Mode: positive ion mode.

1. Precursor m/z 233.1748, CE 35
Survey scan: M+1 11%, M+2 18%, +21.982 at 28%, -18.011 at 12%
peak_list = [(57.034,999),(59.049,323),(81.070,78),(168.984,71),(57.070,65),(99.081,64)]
The ion is C12H25O4+. Confidence 0.98. RT 163 s.
Ranked candidates: C=CCOCC(C)OCC(C)OCC(C)O as [M+H]+: 0.05 | Tetrapropylene glycol, CC(O)COC(C)COC(C)COC(C)CO as [M+H-H2O]+: 0.05 | none of these: 0.90
Assigned peaks: 57.034: C3H5O+ (C9H20O3 lost) | 57.070: C4H9+ (C8H16O4 lost) | 59.049: C3H7O+ (C9H18O3 lost) | 81.070: C6H9+ (C6H16O4 lost) | 99.081: C6H11O+ (C6H14O3 lost)

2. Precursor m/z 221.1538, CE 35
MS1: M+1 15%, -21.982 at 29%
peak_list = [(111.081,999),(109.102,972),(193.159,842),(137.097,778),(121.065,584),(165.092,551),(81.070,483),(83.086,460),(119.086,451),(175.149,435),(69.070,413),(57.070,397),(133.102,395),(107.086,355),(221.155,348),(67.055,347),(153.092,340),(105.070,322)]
The ion is C14H21O2+. Confidence 1.00. RT 164 s.
Assigned peaks: 57.070: C4H9+ (C10H12O2 lost) | 67.055: C5H7+ (C9H14O2 lost) | 69.070: C5H9+ (C9H12O2 lost) | 81.070: C6H9+ (C8H12O2 lost) | 83.086: C6H11+ (C8H10O2 lost) | 105.070: C8H9+ (C6H12O2 lost) | 107.086: C8H11+ (C6H10O2 lost) | 109.102: C8H13+ (C6H8O2 lost) | 111.081: C7H11O+ (C7H10O lost) | 119.086: C9H11+ (C5H10O2 lost) | 121.065: C8H9O+ (C6H12O lost) | 133.102: C10H13+ (C4H8O2 lost) | 137.097: C9H13O+ (C5H8O lost) | 153.092: C9H13O2+ (C5H8 lost) | 165.092: C10H13O2+ (C4H8 lost) | 175.149: C13H19+ (CH2O2 lost) | 193.159: C13H21O+ (CO lost) | 221.155: C14H21O2+ (precursor)

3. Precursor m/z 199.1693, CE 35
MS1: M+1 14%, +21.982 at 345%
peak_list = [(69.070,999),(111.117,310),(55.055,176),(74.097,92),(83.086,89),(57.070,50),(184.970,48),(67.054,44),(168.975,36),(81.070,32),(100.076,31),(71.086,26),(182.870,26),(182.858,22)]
The ion is C12H23O2+. Confidence 1.00. RT 164 s.
Assigned peaks: 55.055: C4H7+ (C8H16O2 lost) | 57.070: C4H9+ (C8H14O2 lost) | 67.054: C5H7+ (C7H16O2 lost) | 69.070: C5H9+ (C7H14O2 lost) | 83.086: C6H11+ (C6H12O2 lost) | 111.117: C8H15+ (C4H8O2 lost)

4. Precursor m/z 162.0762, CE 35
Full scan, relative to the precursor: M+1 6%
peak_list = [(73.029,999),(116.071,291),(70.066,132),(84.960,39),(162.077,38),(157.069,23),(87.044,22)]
The ion is C6H12NO4+. Confidence 0.99. RT 164 s.
Assigned peaks: 70.066: C4H8N+ (C2H4O4 lost) | 73.029: C3H5O2+ (C3H7NO2 lost) | 116.071: C5H10NO2+ (CH2O2 lost) | 162.077: C6H12NO4+ (precursor)

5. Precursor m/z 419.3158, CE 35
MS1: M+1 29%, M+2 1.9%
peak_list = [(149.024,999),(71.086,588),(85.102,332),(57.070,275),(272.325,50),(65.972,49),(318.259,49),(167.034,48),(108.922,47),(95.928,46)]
Formula only (level 4): C26H42O4, [M+H]+. RT 165 s.
Assigned peaks: 57.070: C4H9+ | 71.086: C5H11+ | 85.102: C6H13+ | 149.024: C8H5O3+ | 167.034: C8H7O4+

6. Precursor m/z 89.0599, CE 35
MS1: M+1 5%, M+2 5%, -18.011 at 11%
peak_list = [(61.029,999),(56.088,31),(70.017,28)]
The ion is C4H9O2+. Confidence 1.00. RT 165 s.
Ranked candidates for C4H8O2 [M+H]+: Ethyl acetate, CCOC(C)=O: 0.08 | Isopropyl formate, CC(C)OC=O: 0.03 | none of these: 0.89
Assigned peaks: 61.029: C2H5O2+ (C2H4 lost)

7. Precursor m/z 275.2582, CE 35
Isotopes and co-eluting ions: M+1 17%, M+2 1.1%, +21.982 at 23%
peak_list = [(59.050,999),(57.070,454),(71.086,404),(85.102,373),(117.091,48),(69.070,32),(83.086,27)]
C16H35O3+; most likely C16H34O3 as [M+H]+. No structure assigned. Confidence 0.99. RT 166 s.
Ranked candidates for C16H34O3 [M+H]+: 1-(1-decoxypropan-2-yloxy)propan-2-ol, CCCCCCCCCCOCC(C)OCC(C)O: 0.11 | CC(C)CCCC(C)CCOCC(C)OCC(C)O (in silico): 0.08 | none of these: 0.81
Assigned peaks: 57.070: C4H9+ | 59.050: C3H7O+ | 71.086: C5H11+ | 85.102: C6H13+ (C10H22O3 lost) | 117.091: C6H13O2+ (C10H22O lost)

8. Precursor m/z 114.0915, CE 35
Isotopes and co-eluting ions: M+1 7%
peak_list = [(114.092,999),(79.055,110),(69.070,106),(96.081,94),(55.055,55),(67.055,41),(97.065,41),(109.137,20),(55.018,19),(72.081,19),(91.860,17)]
The ion is C6H12NO+. Confidence 1.00. RT 166 s.
Assigned peaks: 55.018: C3H3O+ (C3H9N lost) | 55.055: C4H7+ (C2H5NO lost) | 67.055: C5H7+ (CH5NO lost) | 69.070: C5H9+ (CH3NO lost) | 72.081: C4H10N+ (C2H2O lost) | 79.055: C6H7+ (H2O + NH3 lost) | 96.081: C6H10N+ (H2O lost) | 97.065: C6H9O+ (NH3 lost) | 114.092: C6H12NO+ (precursor)

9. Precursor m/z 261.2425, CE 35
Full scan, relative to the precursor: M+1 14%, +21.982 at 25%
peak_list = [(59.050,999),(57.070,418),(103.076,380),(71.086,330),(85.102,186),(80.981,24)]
C15H33O3+; most likely C15H32O3 as [M+H]+. No structure assigned. Likely class: Organooxygen compounds. Confidence 0.97. RT 167 s.
Ranked candidates for C15H32O3 [M+H]+: 1-[2-(2-methoxyethoxy)ethoxy]decane, CCCCCCCCCCOCCOCCOC: 0.45 | none of these: 0.55
Assigned peaks: 57.070: C4H9+ | 59.050: C3H7O+ | 71.086: C5H11+ (C10H22O3 lost) | 85.102: C6H13+ (C9H20O3 lost) | 103.076: C5H11O2+ (C10H22O lost)

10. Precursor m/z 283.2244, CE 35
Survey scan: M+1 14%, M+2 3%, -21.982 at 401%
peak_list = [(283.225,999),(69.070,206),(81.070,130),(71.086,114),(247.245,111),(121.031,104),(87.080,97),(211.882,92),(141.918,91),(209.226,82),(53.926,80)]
C15H32NaO3+; most likely C15H32O3 as [M+Na]+. No structure assigned. Another ion of the same compound would help confirm this. Confidence 0.90. RT 167 s.
Assigned peaks: 69.070: C5H9+ | 71.086: C5H11+ | 81.070: C6H9+ | 87.080: C5H11O+ (C10H21NaO2 lost) | 209.226: C15H29+ (H3NaO3 lost) | 283.225: C15H32NaO3+ (precursor)

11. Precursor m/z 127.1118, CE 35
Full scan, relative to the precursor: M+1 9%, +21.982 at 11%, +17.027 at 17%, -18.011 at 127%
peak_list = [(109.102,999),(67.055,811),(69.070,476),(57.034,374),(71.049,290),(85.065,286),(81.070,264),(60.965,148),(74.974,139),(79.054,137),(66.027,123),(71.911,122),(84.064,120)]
C8H15O+; most likely C8H14O as [M+H]+. No structure assigned. Confidence 0.91. RT 167 s.
Assigned peaks: 57.034: C3H5O+ (C5H10 lost) | 67.055: C5H7+ (C3H8O lost) | 69.070: C5H9+ (C3H6O lost) | 71.049: C4H7O+ (C4H8 lost) | 79.054: C6H7+ (C2H8O lost) | 81.070: C6H9+ (C2H6O lost) | 85.065: C5H9O+ (C3H6 lost) | 109.102: C8H13+ (H2O lost)

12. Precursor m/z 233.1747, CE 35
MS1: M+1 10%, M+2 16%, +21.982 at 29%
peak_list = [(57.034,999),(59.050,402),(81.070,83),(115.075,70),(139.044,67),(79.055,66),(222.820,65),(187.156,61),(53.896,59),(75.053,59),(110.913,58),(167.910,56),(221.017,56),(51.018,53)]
The ion is C12H25O4+. Confidence 0.98. RT 168 s.
Ranked candidates: C=CCOCC(C)OCC(C)OCC(C)O as [M+H]+: 0.05 | Tetrapropylene glycol, CC(O)COC(C)COC(C)COC(C)CO as [M+H-H2O]+: 0.05 | none of these: 0.90
Assigned peaks: 57.034: C3H5O+ (C9H20O3 lost) | 59.050: C3H7O+ (C9H18O3 lost) | 79.055: C6H7+ (C6H18O4 lost) | 81.070: C6H9+ (C6H16O4 lost) | 115.075: C6H11O2+ (C6H14O2 lost)

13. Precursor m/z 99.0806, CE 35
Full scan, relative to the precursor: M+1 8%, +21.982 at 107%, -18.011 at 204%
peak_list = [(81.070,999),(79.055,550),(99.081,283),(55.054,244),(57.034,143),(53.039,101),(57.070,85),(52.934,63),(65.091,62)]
C6H11O+; most likely C6H10O as [M+H]+. No structure assigned. Confidence 0.77. RT 168 s.
Ranked candidates for C6H10O [M+H]+: Cyclohexanone, O=C1CCCCC1: 0.21 | 3-methylcyclopentanone, CC1CCC(=O)C1: 0.08 | 4-hexen-3-one, CC=CC(=O)CC: 0.07 | none of these: 0.64
Assigned peaks: 53.039: C4H5+ (C2H6O lost) | 55.054: C4H7+ (C2H4O lost) | 57.034: C3H5O+ (C3H6 lost) | 57.070: C4H9+ (C2H2O lost) | 81.070: C6H9+ (H2O lost) | 99.081: C6H11O+ (precursor)

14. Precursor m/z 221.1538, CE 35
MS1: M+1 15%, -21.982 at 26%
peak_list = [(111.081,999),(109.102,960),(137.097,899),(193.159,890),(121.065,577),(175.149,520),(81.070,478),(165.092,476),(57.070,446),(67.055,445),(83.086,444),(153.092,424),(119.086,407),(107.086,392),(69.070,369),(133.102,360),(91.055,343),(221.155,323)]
The ion is C14H21O2+. Confidence 1.00. RT 169 s.
Assigned peaks: 57.070: C4H9+ (C10H12O2 lost) | 67.055: C5H7+ (C9H14O2 lost) | 69.070: C5H9+ (C9H12O2 lost) | 81.070: C6H9+ (C8H12O2 lost) | 83.086: C6H11+ (C8H10O2 lost) | 91.055: C7H7+ (C7H14O2 lost) | 107.086: C8H11+ (C6H10O2 lost) | 109.102: C8H13+ (C6H8O2 lost) | 111.081: C7H11O+ (C7H10O lost) | 119.086: C9H11+ (C5H10O2 lost) | 121.065: C8H9O+ (C6H12O lost) | 133.102: C10H13+ (C4H8O2 lost) | 137.097: C9H13O+ (C5H8O lost) | 153.092: C9H13O2+ (C5H8 lost) | 165.092: C10H13O2+ (C4H8 lost) | 175.149: C13H19+ (CH2O2 lost) | 193.159: C13H21O+ (CO lost) | 221.155: C14H21O2+ (precursor)

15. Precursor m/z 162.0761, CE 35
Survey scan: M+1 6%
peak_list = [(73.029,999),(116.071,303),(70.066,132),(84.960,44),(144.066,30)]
The ion is C6H12NO4+. Confidence 0.99. RT 170 s.
Assigned peaks: 70.066: C4H8N+ (C2H4O4 lost) | 73.029: C3H5O2+ (C3H7NO2 lost) | 116.071: C5H10NO2+ (CH2O2 lost)

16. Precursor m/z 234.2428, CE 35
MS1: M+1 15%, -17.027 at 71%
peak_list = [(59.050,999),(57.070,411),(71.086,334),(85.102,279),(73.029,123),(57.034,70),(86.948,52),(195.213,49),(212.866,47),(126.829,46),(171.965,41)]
C13H32NO2+; most likely C13H28O2 as [M+NH4]+. No structure assigned. Confidence 0.92. RT 171 s.
Assigned peaks: 57.034: C3H5O+ (C10H27NO lost) | 57.070: C4H9+ (C9H23NO2 lost) | 59.050: C3H7O+ (C10H25NO lost) | 71.086: C5H11+ (C8H21NO2 lost) | 85.102: C6H13+ (C7H19NO2 lost)

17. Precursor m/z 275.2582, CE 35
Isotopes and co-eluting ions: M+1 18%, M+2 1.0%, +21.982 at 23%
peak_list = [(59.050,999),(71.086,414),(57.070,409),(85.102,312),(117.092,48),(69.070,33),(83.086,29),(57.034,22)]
C16H35O3+; most likely C16H34O3 as [M+H]+. No structure assigned. Confidence 0.99. RT 171 s.
Ranked candidates for C16H34O3 [M+H]+: 1-(1-decoxypropan-2-yloxy)propan-2-ol, CCCCCCCCCCOCC(C)OCC(C)O: 0.11 | CC(C)CCCC(C)CCOCC(C)OCC(C)O (in silico): 0.08 | none of these: 0.81
Assigned peaks: 57.070: C4H9+ | 59.050: C3H7O+ | 71.086: C5H11+ | 85.102: C6H13+ (C10H22O3 lost) | 117.092: C6H13O2+ (C10H22O lost)

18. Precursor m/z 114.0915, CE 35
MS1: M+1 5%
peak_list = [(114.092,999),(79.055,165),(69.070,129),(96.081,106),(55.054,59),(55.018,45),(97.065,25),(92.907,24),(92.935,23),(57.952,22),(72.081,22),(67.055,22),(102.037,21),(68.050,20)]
The ion is C6H12NO+. Confidence 1.00. RT 171 s.
Assigned peaks: 55.018: C3H3O+ (C3H9N lost) | 55.054: C4H7+ (C2H5NO lost) | 67.055: C5H7+ (CH5NO lost) | 68.050: C4H6N+ (C2H6O lost) | 69.070: C5H9+ (CH3NO lost) | 72.081: C4H10N+ (C2H2O lost) | 79.055: C6H7+ (H2O + NH3 lost) | 96.081: C6H10N+ (H2O lost) | 97.065: C6H9O+ (NH3 lost) | 114.092: C6H12NO+ (precursor)

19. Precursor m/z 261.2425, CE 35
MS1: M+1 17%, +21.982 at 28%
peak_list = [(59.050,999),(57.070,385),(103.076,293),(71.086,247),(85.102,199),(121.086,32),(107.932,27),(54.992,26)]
C15H33O3+; most likely C15H32O3 as [M+H]+. No structure assigned. Confidence 0.97. RT 172 s.
Ranked candidates for C15H32O3 [M+H]+: 1-[2-(2-methoxyethoxy)ethoxy]decane, CCCCCCCCCCOCCOCCOC: 0.45 | none of these: 0.55
Assigned peaks: 57.070: C4H9+ | 59.050: C3H7O+ | 71.086: C5H11+ (C10H22O3 lost) | 85.102: C6H13+ (C9H20O3 lost) | 103.076: C5H11O2+ (C10H22O lost)

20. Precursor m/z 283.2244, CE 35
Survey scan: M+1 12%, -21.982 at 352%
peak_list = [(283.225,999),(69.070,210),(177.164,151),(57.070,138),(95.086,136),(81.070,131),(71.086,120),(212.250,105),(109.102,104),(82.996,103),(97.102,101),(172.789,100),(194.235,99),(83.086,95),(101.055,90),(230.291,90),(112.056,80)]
C15H32NaO3+; most likely C15H32O3 as [M+Na]+. No structure assigned. Likely class: Organooxygen compounds. Another ion of the same compound would help confirm this. Confidence 0.90. RT 172 s.
Assigned peaks: 57.070: C4H9+ | 69.070: C5H9+ | 71.086: C5H11+ | 81.070: C6H9+ | 83.086: C6H11+ | 95.086: C7H11+ (C8H21NaO3 lost) | 97.102: C7H13+ (C8H19NaO3 lost) | 109.102: C8H13+ (C7H19NaO3 lost) | 177.164: C13H21+ (C2H11NaO3 lost) | 283.225: C15H32NaO3+ (precursor)

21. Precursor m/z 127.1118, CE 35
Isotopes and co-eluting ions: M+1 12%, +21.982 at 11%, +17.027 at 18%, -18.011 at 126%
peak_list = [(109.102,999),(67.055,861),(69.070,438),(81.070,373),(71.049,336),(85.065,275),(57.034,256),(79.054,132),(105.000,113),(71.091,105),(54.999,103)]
C8H15O+; most likely C8H14O as [M+H]+. No structure assigned. Confidence 0.92. RT 172 s.
Assigned peaks: 57.034: C3H5O+ (C5H10 lost) | 67.055: C5H7+ (C3H8O lost) | 69.070: C5H9+ (C3H6O lost) | 71.049: C4H7O+ (C4H8 lost) | 79.054: C6H7+ (C2H8O lost) | 81.070: C6H9+ (C2H6O lost) | 85.065: C5H9O+ (C3H6 lost) | 109.102: C8H13+ (H2O lost)

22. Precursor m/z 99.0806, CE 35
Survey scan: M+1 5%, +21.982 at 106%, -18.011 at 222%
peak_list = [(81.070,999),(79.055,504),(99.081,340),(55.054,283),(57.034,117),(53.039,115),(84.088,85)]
C6H11O+; most likely C6H10O as [M+H]+. No structure assigned. Confidence 0.78. RT 174 s.
Ranked candidates for C6H10O [M+H]+: Cyclohexanone, O=C1CCCCC1: 0.21 | 3-methylcyclopentanone, CC1CCC(=O)C1: 0.08 | 4-hexen-3-one, CC=CC(=O)CC: 0.07 | none of these: 0.64
Assigned peaks: 53.039: C4H5+ (C2H6O lost) | 55.054: C4H7+ (C2H4O lost) | 57.034: C3H5O+ (C3H6 lost) | 81.070: C6H9+ (H2O lost) | 99.081: C6H11O+ (precursor)

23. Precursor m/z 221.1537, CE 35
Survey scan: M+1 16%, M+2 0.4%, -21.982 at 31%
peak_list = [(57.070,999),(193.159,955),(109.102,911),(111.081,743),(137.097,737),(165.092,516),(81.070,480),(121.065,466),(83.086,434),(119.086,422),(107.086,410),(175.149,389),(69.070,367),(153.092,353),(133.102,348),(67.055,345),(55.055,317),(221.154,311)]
The ion is C14H21O2+. Confidence 1.00. RT 175 s.
Assigned peaks: 55.055: C4H7+ (C10H14O2 lost) | 57.070: C4H9+ (C10H12O2 lost) | 67.055: C5H7+ (C9H14O2 lost) | 69.070: C5H9+ (C9H12O2 lost) | 81.070: C6H9+ (C8H12O2 lost) | 83.086: C6H11+ (C8H10O2 lost) | 107.086: C8H11+ (C6H10O2 lost) | 109.102: C8H13+ (C6H8O2 lost) | 111.081: C7H11O+ (C7H10O lost) | 119.086: C9H11+ (C5H10O2 lost) | 121.065: C8H9O+ (C6H12O lost) | 133.102: C10H13+ (C4H8O2 lost) | 137.097: C9H13O+ (C5H8O lost) | 153.092: C9H13O2+ (C5H8 lost) | 165.092: C10H13O2+ (C4H8 lost) | 175.149: C13H19+ (CH2O2 lost) | 193.159: C13H21O+ (CO lost) | 221.154: C14H21O2+ (precursor)

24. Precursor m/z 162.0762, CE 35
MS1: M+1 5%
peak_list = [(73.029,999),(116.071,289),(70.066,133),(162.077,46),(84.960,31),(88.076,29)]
The ion is C6H12NO4+. Confidence 0.99. RT 175 s.
Assigned peaks: 70.066: C4H8N+ (C2H4O4 lost) | 73.029: C3H5O2+ (C3H7NO2 lost) | 116.071: C5H10NO2+ (CH2O2 lost) | 162.077: C6H12NO4+ (precursor)

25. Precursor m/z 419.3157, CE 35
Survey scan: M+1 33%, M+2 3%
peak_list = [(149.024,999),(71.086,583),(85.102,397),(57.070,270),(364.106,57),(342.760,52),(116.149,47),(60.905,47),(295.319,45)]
Level 4: C26H42O4 | [M+H]+. RT 175 s.
Assigned peaks: 57.070: C4H9+ | 71.086: C5H11+ | 85.102: C6H13+ | 149.024: C8H5O3+

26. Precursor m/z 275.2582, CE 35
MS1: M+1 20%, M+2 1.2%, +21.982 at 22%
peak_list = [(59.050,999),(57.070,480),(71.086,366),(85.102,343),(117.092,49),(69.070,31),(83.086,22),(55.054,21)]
C16H35O3+; most likely C16H34O3 as [M+H]+. No structure assigned. Confidence 0.99. RT 177 s.
Ranked candidates for C16H34O3 [M+H]+: 1-(1-decoxypropan-2-yloxy)propan-2-ol, CCCCCCCCCCOCC(C)OCC(C)O: 0.11 | CC(C)CCCC(C)CCOCC(C)OCC(C)O (in silico): 0.08 | none of these: 0.81
Assigned peaks: 57.070: C4H9+ | 59.050: C3H7O+ | 71.086: C5H11+ | 85.102: C6H13+ (C10H22O3 lost) | 117.092: C6H13O2+ (C10H22O lost)

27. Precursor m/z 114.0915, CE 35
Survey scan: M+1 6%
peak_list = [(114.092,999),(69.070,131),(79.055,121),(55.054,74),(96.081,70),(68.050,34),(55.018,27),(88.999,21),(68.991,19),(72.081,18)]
The ion is C6H12NO+. Confidence 1.00. RT 177 s.
Assigned peaks: 55.018: C3H3O+ (C3H9N lost) | 55.054: C4H7+ (C2H5NO lost) | 68.050: C4H6N+ (C2H6O lost) | 69.070: C5H9+ (CH3NO lost) | 72.081: C4H10N+ (C2H2O lost) | 79.055: C6H7+ (H2O + NH3 lost) | 96.081: C6H10N+ (H2O lost) | 114.092: C6H12NO+ (precursor)

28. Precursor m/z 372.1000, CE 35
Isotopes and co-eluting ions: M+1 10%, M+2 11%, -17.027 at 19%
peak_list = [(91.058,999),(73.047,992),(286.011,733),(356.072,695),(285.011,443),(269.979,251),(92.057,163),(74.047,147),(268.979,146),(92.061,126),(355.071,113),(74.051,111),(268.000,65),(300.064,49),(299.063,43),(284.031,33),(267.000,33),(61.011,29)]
No confident match or formula. RT 177 s.

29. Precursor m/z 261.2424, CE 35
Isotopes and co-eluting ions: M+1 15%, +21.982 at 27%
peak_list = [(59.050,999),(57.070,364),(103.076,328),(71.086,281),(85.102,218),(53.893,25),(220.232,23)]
C15H33O3+; most likely C15H32O3 as [M+H]+. No structure assigned. Likely class: Organooxygen compounds. Confidence 0.97. RT 177 s.
Ranked candidates for C15H32O3 [M+H]+: 1-[2-(2-methoxyethoxy)ethoxy]decane, CCCCCCCCCCOCCOCCOC: 0.45 | none of these: 0.55
Assigned peaks: 57.070: C4H9+ | 59.050: C3H7O+ | 71.086: C5H11+ (C10H22O3 lost) | 85.102: C6H13+ (C9H20O3 lost) | 103.076: C5H11O2+ (C10H22O lost)

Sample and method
Organism or sample type: Vibrio cholerae
Mass spectrometer: Thermo Fusion Orbitrap
Study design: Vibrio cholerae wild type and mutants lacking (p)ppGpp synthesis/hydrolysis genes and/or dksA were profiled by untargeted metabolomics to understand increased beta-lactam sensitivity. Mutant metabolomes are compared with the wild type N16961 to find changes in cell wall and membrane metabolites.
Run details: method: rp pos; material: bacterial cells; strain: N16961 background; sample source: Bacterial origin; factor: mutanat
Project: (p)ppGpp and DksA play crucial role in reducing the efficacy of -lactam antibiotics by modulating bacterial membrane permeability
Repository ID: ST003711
